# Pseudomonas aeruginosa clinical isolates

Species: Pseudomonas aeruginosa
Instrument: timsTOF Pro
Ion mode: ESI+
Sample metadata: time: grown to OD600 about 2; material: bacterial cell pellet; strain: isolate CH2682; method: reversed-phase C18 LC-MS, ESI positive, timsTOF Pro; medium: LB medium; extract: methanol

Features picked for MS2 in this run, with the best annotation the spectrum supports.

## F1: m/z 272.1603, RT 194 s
strong (>30%): 70.0650 [C4H8N+] 72.0801 [C4H10N+] 110.0717 [C5H8N3+] 173.0929 [C7H13N2O3+ (C5H9NO lost)]
medium (5-30%): 55.0539 [C4H7+] 70.0279 [C3H4NO+] 74.0602 [C3H8NO+] 83.0621 84.0434 84.0806 [C5H10N+] 86.0955 98.0634 111.0689 129.1036 155.0818 [C7H11N2O2+] 169.1333 [C9H17N2O+] 174.0961
weak (<5%): 56.0477 56.0554 58.0288 67.0533 71.0693 73.0822 93.0458 [C5H5N2+] 100.0748 101.1077 112.0794 126.0562 130.0482 136.0856 138.0475 143.1216 156.0800 199.1073 252.1590 268.1120
Result: C12H22N3O4+; most likely C12H21N3O4 as [M+H]+. No structure assigned.
Structure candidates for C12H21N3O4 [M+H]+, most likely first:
Val-Pro-Gly, CC(C)C(N)C(=O)N1CCCC1C(=O)NCC(=O)O (46%)
none of these (54%)

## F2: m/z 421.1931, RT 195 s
strong (>30%): 86.0960 [C5H12N+]
medium (5-30%): 60.0442 [C2H6NO+] 69.0694 [C5H9+] 70.0287 [C3H4NO+] 175.0719 [C6H11N2O4+] 201.1242 [C9H17N2O3+] 203.0666 [C7H11N2O5+] 219.1348 [C9H19N2O4+]
weak (<5%): 58.0642 87.0996 88.0388 115.0499 [C4H7N2O2+] 157.0605 204.0688 229.1192
Result: C16H29N4O9+; most likely C16H28N4O9 as [M+H]+. No structure assigned. Class: Polypeptides.
Structure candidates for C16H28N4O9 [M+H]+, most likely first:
CCC(C)C(NC(=O)C(CO)NC(=O)C(N)CC(=O)O)C(=O)NC(CO)C(=O)O (in silico) (6%)
CCC(C)C(NC(=O)C(CC(=O)O)NC(=O)C(N)CO)C(=O)NC(CO)C(=O)O (in silico) (4%)
none of these (90%)

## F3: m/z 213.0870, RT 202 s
strong (>30%): 70.0646 [C4H8N+] 125.0712 [C6H9N2O+ (C3H4O3 lost)]
medium (5-30%): 84.0811 [C5H10N+] 126.0743 168.0556
weak (<5%): 68.0492 [C4H6N+] 71.0681 72.0790 84.9590 88.0397 97.0770 [C5H9N2+] 98.0610 110.0722 120.0803 141.0449 170.0718 170.0841 195.0652
Result: C9H13N2O4+; most likely C9H12N2O4 as [M+H]+. No structure assigned.
Structure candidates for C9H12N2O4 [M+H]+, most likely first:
O=C(O)CC1NC(=O)C2CCCN2C1=O (30%)
O=C(O)CC1NC(=O)N2CCCC2C1=O (in silico) (3%)
none of these (67%)

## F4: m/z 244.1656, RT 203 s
strong (>30%): 70.0645 [C4H8N+] 84.0804 [C5H10N+] 86.0961 [C5H12N+]
medium (5-30%): 56.0488 [C3H6N+] 69.0700 [C5H9+] 70.0270 72.0803 [C4H10N+] 84.0437 [C4H6NO+] 110.0736 116.0711 [C5H10NO2+] 129.1021 [C6H13N2O+] 130.0862 [C6H12NO2+] 147.1140 175.1206 181.0993 186.1104 189.0880
weak (<5%): 71.0626 71.0668 84.9590 85.0837 87.1005 88.0369 101.1075 123.0550 141.1032 144.0626 171.0775 [C7H11N2O3+ (C4H11N lost)] 181.1178 183.1488 208.1068 209.0931 209.1291 217.0832 226.1546 [C11H20N3O2+ (H2O lost)] 244.1632 [C11H22N3O3+ (precursor)]
Result: C11H22N3O3+; most likely C11H21N3O3 as [M+H]+. No structure assigned.
Structure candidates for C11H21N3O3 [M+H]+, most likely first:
Lysylproline, NCCCCC(N)C(=O)N1CCCC1C(=O)O (6%)
prolyllysine, NCCCCC(NC(=O)C1CCCN1)C(=O)O (5%)
none of these (89%)

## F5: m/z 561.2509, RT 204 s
strong (>30%): 70.0648 [C4H8N+] 217.1190
medium (5-30%): 84.0439 [C4H6NO+] 102.0550 [C4H8NO2+] 141.0657 [C6H9N2O2+] 187.0715 [C7H11N2O4+] 198.0878 [C8H12N3O3+] 216.0983 [C8H14N3O4+] 218.1212 317.1459 [C12H21N4O6+]
weak (<5%): 60.0445 71.0680 117.0657 130.0503 131.0823 159.0762 [C6H11N2O3+] 170.0451 199.1088 274.1063 345.1411 [C13H21N4O7+] 561.2501 [C22H37N6O11+ (precursor)]
Result: C22H37N6O11+; most likely C22H36N6O11 as [M+H]+. No structure assigned.
